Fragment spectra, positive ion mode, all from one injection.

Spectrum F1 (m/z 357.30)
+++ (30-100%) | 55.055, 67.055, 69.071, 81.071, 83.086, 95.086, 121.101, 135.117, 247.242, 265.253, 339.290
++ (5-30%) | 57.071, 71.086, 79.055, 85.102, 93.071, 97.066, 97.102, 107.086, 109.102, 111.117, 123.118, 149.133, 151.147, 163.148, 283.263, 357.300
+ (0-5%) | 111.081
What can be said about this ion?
Losses: H2O (water) to 339.290. [M+H]+ of MG 18:1, C21H40O4; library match, given at the level the spectrum supports. Elutes at 5.7 min.

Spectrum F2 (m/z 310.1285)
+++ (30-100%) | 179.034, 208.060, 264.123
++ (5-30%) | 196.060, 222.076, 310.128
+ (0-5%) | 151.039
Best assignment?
Level 2: C15H19NO6 | [M+H]+ | Cc1c(O)c(O)c(O)c2c1CN(C(CC(C)C)C(=O)O)C2=O Ambiguous: Azacoccone F (Cc1c(O)c(O)c(O)c2c1C(=O)N(C(CC(C)C)C(=O)O)C2) fits too. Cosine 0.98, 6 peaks. Elutes at 2.6 min.

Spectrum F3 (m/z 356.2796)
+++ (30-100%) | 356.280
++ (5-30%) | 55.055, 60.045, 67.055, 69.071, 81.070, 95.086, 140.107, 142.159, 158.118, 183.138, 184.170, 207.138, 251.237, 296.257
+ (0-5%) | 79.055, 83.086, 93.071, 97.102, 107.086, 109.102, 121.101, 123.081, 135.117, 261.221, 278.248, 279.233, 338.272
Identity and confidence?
Fragment formulas: 142.159 C9H20N+, 140.107 C8H14NO+, 95.086 C7H11+. C18H34O4, seen as [M+CH3CN+H]+. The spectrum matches 8-hydroxy-8-(3-octyloxiran-2-yl)octanoic acid, CCCCCCCCC1OC1C(O)CCCCCCC(=O)O (MSI level 2). In shorthand, FA 18:1;O2. Compound class: Organic acids and derivatives > Hydroxy acids and derivatives. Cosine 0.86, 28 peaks. Elutes at 4.4 min.

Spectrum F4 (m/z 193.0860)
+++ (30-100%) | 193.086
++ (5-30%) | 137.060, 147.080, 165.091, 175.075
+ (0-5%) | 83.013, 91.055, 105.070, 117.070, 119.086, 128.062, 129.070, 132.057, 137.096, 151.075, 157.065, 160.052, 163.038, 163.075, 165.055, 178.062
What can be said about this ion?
Fragment formulas: 175.075 C11H11O2+, 165.091 C10H13O2+. Formula C11H12O3, ion [M+H]+. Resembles 5-Methylmellein (Cc1ccc(O)c2c1CC(C)OC2=O) but not peak for peak; possibly an isomer. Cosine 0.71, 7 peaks. Elutes at 2.5 min.

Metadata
Organism: Epicoccum nigrum
Mass spectrometer: Q Exactive Plus
Study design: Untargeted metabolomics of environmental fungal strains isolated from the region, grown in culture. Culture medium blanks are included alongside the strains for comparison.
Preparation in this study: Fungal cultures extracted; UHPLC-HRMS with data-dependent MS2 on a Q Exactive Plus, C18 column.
Method: UHPLC-HRMS ddMS2 C18 Q Exactive Plus
Data set: environmental fungi dataset 01
MassIVE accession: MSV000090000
